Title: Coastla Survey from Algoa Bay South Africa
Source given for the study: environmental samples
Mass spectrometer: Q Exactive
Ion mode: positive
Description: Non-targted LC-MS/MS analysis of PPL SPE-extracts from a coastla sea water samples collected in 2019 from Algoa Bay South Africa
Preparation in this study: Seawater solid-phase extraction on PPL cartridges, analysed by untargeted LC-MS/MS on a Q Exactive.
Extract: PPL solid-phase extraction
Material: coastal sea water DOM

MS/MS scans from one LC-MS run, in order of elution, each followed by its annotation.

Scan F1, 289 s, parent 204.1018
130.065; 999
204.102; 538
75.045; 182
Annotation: Ion formula C12H14NO2+; adduct and structure open. Confidence 0.99.
Peaks: 75.045 C3H7O2+; 130.065 C9H8N+ loss of C3H6O2; 204.102 C12H14NO2+ (precursor)

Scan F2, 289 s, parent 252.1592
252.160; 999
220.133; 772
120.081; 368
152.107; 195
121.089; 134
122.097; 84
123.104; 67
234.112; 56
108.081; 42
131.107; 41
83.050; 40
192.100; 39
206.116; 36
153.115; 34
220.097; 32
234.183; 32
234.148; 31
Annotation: C14H22NO3+; most likely C14H21NO3 as [M+H]+. No structure assigned. Confidence 0.86.
Peaks: 83.050 C5H7O+; 108.081 C7H10N+; 120.081 C8H10N+; 122.097 C8H12N+; 131.107 C7H15O2+; 152.107 C9H14NO+; 220.133 C13H18NO2+ loss of CH4O; 252.160 C14H22NO3+ (precursor)

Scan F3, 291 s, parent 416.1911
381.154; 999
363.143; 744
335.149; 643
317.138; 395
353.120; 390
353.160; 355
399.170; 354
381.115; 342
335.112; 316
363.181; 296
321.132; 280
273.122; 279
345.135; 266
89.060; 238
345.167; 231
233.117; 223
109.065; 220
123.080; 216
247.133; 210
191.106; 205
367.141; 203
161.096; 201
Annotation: C19H30NO9+; most likely C19H26O9 as [M+NH4]+. No structure assigned. Confidence 0.95.
Peaks: 89.060 C4H9O2+; 109.065 C7H9O+; 191.106 C12H15O2+; 233.117 C14H17O3+; 247.133 C15H19O3+; 317.138 C18H21O5+ loss of CH9NO4; 335.149 C18H23O6+ loss of CH7NO3; 353.160 C18H25O7+ loss of CH5NO2; 381.154 C19H25O8+ loss of H2O + NH3

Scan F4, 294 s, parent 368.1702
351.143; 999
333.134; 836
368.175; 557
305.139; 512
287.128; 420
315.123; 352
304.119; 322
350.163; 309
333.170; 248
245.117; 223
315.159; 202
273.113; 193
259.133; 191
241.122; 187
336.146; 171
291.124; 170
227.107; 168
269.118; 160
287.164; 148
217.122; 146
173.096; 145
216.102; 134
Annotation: No annotation.

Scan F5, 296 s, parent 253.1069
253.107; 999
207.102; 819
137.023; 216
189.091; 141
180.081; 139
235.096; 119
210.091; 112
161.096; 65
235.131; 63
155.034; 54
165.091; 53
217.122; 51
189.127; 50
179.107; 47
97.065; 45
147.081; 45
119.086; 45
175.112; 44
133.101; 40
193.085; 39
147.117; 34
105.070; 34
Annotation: C13H17O5+; most likely C13H16O5 as [M+H]+. No structure assigned. Confidence 0.80.
Peaks: 97.065 C6H9O+; 105.070 C8H9+; 119.086 C9H11+; 137.023 C7H5O3+; 147.081 C10H11O+; 147.117 C11H15+; 155.034 C7H7O4+ loss of C6H10O; 165.091 C10H13O2+ loss of C3H4O3; 175.112 C12H15O+ loss of CH2O4; 179.107 C11H15O2+ loss of C2H2O3; 189.091 C12H13O2+ loss of CH2O2 + H2O; 193.085 C11H13O3+ loss of C2H4O2; 207.102 C12H15O3+ loss of CH2O2; 235.096 C13H15O4+ loss of H2O; 253.107 C13H17O5+ (precursor)

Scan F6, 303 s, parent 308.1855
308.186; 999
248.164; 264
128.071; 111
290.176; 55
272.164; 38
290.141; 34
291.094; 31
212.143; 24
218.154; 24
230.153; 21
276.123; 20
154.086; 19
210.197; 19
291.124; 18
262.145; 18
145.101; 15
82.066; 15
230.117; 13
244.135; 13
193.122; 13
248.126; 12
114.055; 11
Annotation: C17H26NO4+; most likely C17H25NO4 as [M+H]+. No structure assigned. Confidence 0.76.
Peaks: 82.066 C5H8N+; 114.055 C5H8NO2+; 128.071 C6H10NO2+; 154.086 C8H12NO2+; 193.122 C12H17O2+; 212.143 C15H18N+ loss of C2H8O4; 218.154 C14H20NO+ loss of C3H6O3; 230.117 C14H16NO2+ loss of C3H10O2; 230.153 C15H20NO+ loss of C2H6O3; 248.164 C15H22NO2+ loss of C2H4O2; 262.145 C15H20NO3+ loss of C2H6O; 272.164 C17H22NO2+ loss of 2 H2O; 290.176 C17H24NO3+ loss of H2O; 308.186 C17H26NO4+ (precursor)

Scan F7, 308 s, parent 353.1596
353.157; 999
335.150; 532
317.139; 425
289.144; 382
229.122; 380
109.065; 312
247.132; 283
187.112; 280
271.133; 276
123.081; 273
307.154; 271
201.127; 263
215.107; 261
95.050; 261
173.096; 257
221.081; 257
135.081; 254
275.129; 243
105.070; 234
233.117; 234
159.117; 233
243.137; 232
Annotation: Unassigned.

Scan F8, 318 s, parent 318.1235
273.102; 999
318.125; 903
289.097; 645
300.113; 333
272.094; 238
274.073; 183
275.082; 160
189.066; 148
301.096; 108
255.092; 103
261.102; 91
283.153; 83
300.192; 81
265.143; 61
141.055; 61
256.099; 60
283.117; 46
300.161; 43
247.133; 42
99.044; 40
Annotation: Ion formula C19H16N3O2+; adduct and structure open. Confidence 0.95.
Peaks: 99.044 C5H7O2+; 189.066 C10H9N2O2+; 255.092 C18H11N2+ loss of CH5NO2; 261.102 C17H13N2O+ loss of C2H3NO; 272.094 C18H12N2O+•; 273.102 C18H13N2O+ loss of CH3NO; 274.073 C17H10N2O2+•; 275.082 C17H11N2O2+ loss of C2H5N; 289.097 C18H13N2O2+ loss of CH3N; 300.113 C19H14N3O+ loss of H2O; 318.125 C19H16N3O2+ (precursor)

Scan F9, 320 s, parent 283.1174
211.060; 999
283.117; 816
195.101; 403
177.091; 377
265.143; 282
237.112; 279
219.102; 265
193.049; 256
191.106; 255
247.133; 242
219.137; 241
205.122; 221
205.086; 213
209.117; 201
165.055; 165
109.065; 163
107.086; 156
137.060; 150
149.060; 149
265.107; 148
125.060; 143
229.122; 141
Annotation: Ion formula C14H19O6+; adduct and structure open. Confidence 0.99.
Chance of each structure for C14H18O6 [M+H]+: CC1CCC2C(=O)C(=O)OC3OC4(C)CCC1C32OO4 (0.10); something else (0.90)
Peaks: 107.086 C8H11+; 109.065 C7H9O+; 125.060 C7H9O2+; 137.060 C8H9O2+; 149.060 C9H9O2+; 165.055 C9H9O3+; 177.091 C11H13O2+; 191.106 C12H15O2+ loss of C2H4O4; 193.049 C10H9O4+ loss of C4H10O2; 195.101 C11H15O3+ loss of C3H4O3; 205.086 C12H13O3+ loss of C2H6O3; 205.122 C13H17O2+ loss of CH2O4; 209.117 C12H17O3+ loss of C2H2O3; 211.060 C10H11O5+ loss of C4H8O; 219.102 C13H15O3+ loss of CH2O2 + H2O; 237.112 C13H17O4+ loss of CH2O2; 265.107 C14H17O5+ loss of H2O; 283.117 C14H19O6+ (precursor)

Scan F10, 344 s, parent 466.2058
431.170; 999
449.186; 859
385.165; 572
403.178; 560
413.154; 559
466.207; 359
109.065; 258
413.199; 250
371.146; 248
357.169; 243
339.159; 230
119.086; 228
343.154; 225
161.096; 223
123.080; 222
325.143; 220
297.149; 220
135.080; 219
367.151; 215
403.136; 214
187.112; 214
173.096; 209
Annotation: C23H32NO9+; most likely C23H28O9 as [M+NH4]+. No structure assigned. Confidence 0.94.
Peaks: 109.065 C7H9O+; 119.086 C9H11+; 187.112 C13H15O+; 297.149 C19H21O3+; 339.159 C21H23O4+; 343.154 C20H23O5+; 357.169 C21H25O5+; 385.165 C22H25O6+ loss of CH7NO3; 431.170 C23H27O8+ loss of H2O + NH3; 466.207 C23H32NO9+ (precursor)

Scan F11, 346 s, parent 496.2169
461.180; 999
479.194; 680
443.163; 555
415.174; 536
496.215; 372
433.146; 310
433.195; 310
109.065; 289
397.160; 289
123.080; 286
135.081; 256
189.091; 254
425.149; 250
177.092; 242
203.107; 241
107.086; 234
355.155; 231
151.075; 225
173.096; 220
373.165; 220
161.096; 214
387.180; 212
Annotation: Ion formula C24H34NO10+; adduct and structure open. Confidence 0.99.
Peaks: 107.086 C8H11+; 109.065 C7H9O+; 151.075 C9H11O2+; 177.092 C11H13O2+; 189.091 C12H13O2+; 203.107 C13H15O2+; 355.155 C21H23O5+; 373.165 C21H25O6+; 387.180 C22H27O6+; 433.195 C19H31NO10+•; 461.180 C24H29O9+ loss of H2O + NH3; 496.215 C24H34NO10+ (precursor)

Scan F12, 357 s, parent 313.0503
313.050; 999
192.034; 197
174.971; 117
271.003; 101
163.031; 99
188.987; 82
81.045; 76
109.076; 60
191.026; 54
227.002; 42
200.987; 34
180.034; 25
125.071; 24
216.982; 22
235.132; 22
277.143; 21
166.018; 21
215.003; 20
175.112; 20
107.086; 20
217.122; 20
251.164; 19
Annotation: C14H15Cl2N2O2+; most likely C14H14Cl2N2O2 as [M+H]+. No structure assigned. Confidence 0.98.
Peaks: 81.045 C4H5N2+; 107.086 C8H11+; 109.076 C6H9N2+; 125.071 C6H9N2O+; 163.031 C10H8Cl+; 166.018 C6H10Cl2N+; 174.971 C7H5Cl2O+; 175.112 C12H15O+; 188.987 C8H7Cl2O+; 191.026 C11H8ClO+; 192.034 C8H12Cl2N+; 200.987 C9H7Cl2O+; 215.003 C10H9Cl2O+ loss of C4H6N2O; 216.982 C9H7Cl2O2+ loss of C5H8N2; 227.002 C11H9Cl2O+ loss of C3H6N2O; 271.003 C11H9Cl2N2O2+ loss of C3H6; 313.050 C14H15Cl2N2O2+ (precursor)

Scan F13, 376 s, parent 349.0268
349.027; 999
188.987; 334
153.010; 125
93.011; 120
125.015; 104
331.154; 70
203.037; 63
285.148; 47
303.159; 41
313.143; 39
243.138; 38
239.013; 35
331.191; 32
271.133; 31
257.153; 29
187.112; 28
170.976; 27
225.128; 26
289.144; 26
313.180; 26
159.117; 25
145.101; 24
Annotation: C14H16Cl3N2O2+; most likely C14H15Cl3N2O2 as [M+H]+. No structure assigned. Confidence 0.92.
Peaks: 93.011 C3H6ClO+; 125.015 C7H6Cl+; 153.010 C8H6ClO+; 170.976 C8H5Cl2+; 187.112 C13H15O+; 188.987 C8H7Cl2O+; 203.037 C11H8ClN2+; 239.013 C11H9Cl2N2+; 349.027 C14H16Cl3N2O2+ (precursor)

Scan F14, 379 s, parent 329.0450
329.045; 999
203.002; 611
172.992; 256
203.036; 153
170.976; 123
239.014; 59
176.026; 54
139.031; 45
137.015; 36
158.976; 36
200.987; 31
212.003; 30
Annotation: C14H15Cl2N2O3+; most likely C14H14Cl2N2O3 as [M+H]+. No structure assigned. Confidence 1.00.
Chance of each structure for C14H14Cl2N2O3 [M+H]+: COCC(=O)OC(Cn1ccnc1)c1ccc(Cl)cc1Cl (in silico) (0.15); COC(=O)COC(Cn1ccnc1)c1ccc(Cl)cc1Cl (in silico) (0.05); something else (0.80)
Peaks: 137.015 C8H6Cl+; 139.031 C8H8Cl+; 158.976 C7H5Cl2+; 170.976 C8H5Cl2+; 172.992 C8H7Cl2+; 176.026 C10H7ClN+; 200.987 C9H7Cl2O+; 203.002 C9H9Cl2O+; 212.003 C10H8Cl2N+; 239.014 C11H9Cl2N2+ loss of C3H6O3; 329.045 C14H15Cl2N2O3+ (precursor)

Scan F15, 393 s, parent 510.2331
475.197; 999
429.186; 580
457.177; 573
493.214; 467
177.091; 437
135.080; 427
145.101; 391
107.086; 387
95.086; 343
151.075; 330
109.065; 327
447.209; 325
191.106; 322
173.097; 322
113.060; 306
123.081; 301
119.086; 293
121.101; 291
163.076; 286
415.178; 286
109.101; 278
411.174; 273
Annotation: Ion formula C25H36NO10+; adduct and structure open. Confidence 0.98.
Peaks: 95.086 C7H11+; 107.086 C8H11+; 109.065 C7H9O+; 109.101 C8H13+; 113.060 C6H9O2+; 119.086 C9H11+; 151.075 C9H11O2+; 163.076 C10H11O2+; 177.091 C11H13O2+; 191.106 C12H15O2+; 447.209 C20H33NO10+•; 475.197 C25H31O9+ loss of H2O + NH3

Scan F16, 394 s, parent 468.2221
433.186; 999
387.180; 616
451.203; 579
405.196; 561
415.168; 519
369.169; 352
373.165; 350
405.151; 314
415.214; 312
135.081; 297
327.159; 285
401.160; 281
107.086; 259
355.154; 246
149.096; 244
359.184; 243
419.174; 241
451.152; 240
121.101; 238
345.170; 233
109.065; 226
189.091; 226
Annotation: C23H34NO9+; most likely C23H30O9 as [M+NH4]+. No structure assigned. Confidence 0.97.
Peaks: 107.086 C8H11+; 109.065 C7H9O+; 189.091 C12H13O2+; 327.159 C20H23O4+; 345.170 C20H25O5+; 355.154 C21H23O5+; 369.169 C22H25O5+ loss of CH9NO4; 373.165 C21H25O6+ loss of C2H9NO3; 387.180 C22H27O6+ loss of CH7NO3; 401.160 C22H25O7+ loss of CH9NO2; 433.186 C23H29O8+ loss of H2O + NH3

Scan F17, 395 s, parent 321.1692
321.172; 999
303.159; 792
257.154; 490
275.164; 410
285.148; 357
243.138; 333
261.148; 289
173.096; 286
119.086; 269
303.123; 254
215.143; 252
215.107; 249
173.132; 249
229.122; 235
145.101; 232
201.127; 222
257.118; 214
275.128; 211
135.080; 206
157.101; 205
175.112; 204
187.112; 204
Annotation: No confident match or formula.

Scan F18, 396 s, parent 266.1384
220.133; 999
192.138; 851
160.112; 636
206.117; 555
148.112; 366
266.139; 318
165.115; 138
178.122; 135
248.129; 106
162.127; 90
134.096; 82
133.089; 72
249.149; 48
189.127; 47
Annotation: [M+H]+ of C14H19NO4; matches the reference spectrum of COCC(=O)N(c1c(C)cccc1C)C(C)C(=O)O. A positional isomer or stereoisomer could give the same spectrum.
Peaks: 134.096 C9H12N+; 148.112 C10H14N+; 160.112 C11H14N+; 162.127 C11H16N+; 165.115 C10H15NO+•; 178.122 C11H16NO+ loss of C3H4O3; 192.138 C12H18NO+ loss of C2H2O3; 206.117 C12H16NO2+ loss of C2H4O2; 220.133 C13H18NO2+ loss of CH2O2; 248.129 C14H18NO3+ loss of H2O; 266.139 C14H20NO4+ (precursor)

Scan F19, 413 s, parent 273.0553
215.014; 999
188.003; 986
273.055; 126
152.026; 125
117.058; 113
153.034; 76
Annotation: Tentative composition C12H15Cl2N2O+. Confidence 0.81.
Peaks: 117.058 C8H7N+•; 152.026 C8H7ClN+; 188.003 C8H8Cl2N+ loss of C4H7NO; 215.014 C9H9Cl2N2+ loss of C3H6O; 273.055 C12H15Cl2N2O+ (precursor)

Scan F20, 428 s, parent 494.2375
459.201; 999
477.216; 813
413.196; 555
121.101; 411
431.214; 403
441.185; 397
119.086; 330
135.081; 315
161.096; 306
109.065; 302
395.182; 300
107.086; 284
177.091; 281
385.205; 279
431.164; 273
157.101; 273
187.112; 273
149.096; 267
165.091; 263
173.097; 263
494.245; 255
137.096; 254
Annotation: C25H36NO9+; most likely C25H32O9 as [M+NH4]+. No structure assigned. Confidence 0.95.
Peaks: 107.086 C8H11+; 109.065 C7H9O+; 119.086 C9H11+; 137.096 C9H13O+; 157.101 C12H13+; 165.091 C10H13O2+; 177.091 C11H13O2+; 187.112 C13H15O+; 413.196 C24H29O6+ loss of CH7NO3; 459.201 C25H31O8+ loss of H2O + NH3; 494.245 C25H36NO9+ (precursor)

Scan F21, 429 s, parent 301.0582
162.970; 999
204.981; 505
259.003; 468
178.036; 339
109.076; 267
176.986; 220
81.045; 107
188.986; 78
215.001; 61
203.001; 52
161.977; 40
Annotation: Unknown.

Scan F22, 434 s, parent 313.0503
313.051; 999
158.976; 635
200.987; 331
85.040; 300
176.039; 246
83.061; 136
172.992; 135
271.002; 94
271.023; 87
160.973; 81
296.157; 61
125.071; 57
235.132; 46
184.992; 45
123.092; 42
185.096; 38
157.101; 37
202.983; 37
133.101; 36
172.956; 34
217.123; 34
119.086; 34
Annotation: C14H15Cl2N2O2+; most likely C14H14Cl2N2O2 as [M+H]+. No structure assigned. Confidence 0.99.
Peaks: 83.061 C4H7N2+; 85.040 C3H5N2O+; 119.086 C9H11+; 125.071 C6H9N2O+; 157.101 C12H13+; 158.976 C7H5Cl2+; 172.956 C7H3Cl2O+; 172.992 C8H7Cl2+; 176.039 C11H9Cl+•; 184.992 C9H7Cl2+; 185.096 C13H13O+; 200.987 C9H7Cl2O+; 313.051 C14H15Cl2N2O2+ (precursor)

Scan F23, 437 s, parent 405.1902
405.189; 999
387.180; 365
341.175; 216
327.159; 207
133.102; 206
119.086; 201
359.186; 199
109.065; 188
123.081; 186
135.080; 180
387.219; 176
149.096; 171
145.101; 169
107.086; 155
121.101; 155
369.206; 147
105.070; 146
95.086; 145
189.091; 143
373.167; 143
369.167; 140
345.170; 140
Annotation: Ion formula C22H29O7+; adduct and structure open. Confidence 0.99.
Peaks: 95.086 C7H11+; 105.070 C8H9+; 107.086 C8H11+; 109.065 C7H9O+; 119.086 C9H11+; 189.091 C12H13O2+; 327.159 C20H23O4+ loss of C2H6O3; 341.175 C21H25O4+ loss of CH2O2 + H2O; 345.170 C20H25O5+ loss of C2H4O2; 359.186 C21H27O5+ loss of CH2O2; 387.180 C22H27O6+ loss of H2O; 405.189 C22H29O7+ (precursor)

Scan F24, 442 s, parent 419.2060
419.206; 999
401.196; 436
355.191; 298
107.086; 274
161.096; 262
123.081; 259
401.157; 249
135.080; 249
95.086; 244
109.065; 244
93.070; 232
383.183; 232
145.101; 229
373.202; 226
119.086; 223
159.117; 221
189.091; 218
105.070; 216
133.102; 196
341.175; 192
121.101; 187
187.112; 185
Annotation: C23H31O7+; most likely C23H30O7 as [M+H]+. No structure assigned. Confidence 0.83.
Peaks: 93.070 C7H9+; 95.086 C7H11+; 105.070 C8H9+; 107.086 C8H11+; 109.065 C7H9O+; 119.086 C9H11+; 187.112 C13H15O+; 189.091 C12H13O2+; 341.175 C21H25O4+ loss of C2H6O3; 355.191 C22H27O4+ loss of CH2O2 + H2O; 373.202 C22H29O5+ loss of CH2O2; 401.196 C23H29O6+ loss of H2O; 419.206 C23H31O7+ (precursor)

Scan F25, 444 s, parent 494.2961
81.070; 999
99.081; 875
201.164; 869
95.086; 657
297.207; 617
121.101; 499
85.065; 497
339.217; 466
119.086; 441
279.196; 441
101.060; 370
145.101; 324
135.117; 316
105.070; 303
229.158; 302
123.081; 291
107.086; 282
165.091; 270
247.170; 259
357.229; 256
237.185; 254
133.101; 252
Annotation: C23H44NO10+; most likely C23H40O10 as [M+NH4]+. No structure assigned. Confidence 0.93.
Peaks: 81.070 C6H9+; 85.065 C5H9O+; 95.086 C7H11+; 99.081 C6H11O+; 101.060 C5H9O2+; 105.070 C8H9+; 107.086 C8H11+; 119.086 C9H11+; 135.117 C10H15+; 165.091 C10H13O2+; 201.164 C15H21+; 229.158 C16H21O+; 237.185 C15H25O2+; 247.170 C16H23O2+; 297.207 C17H29O4+
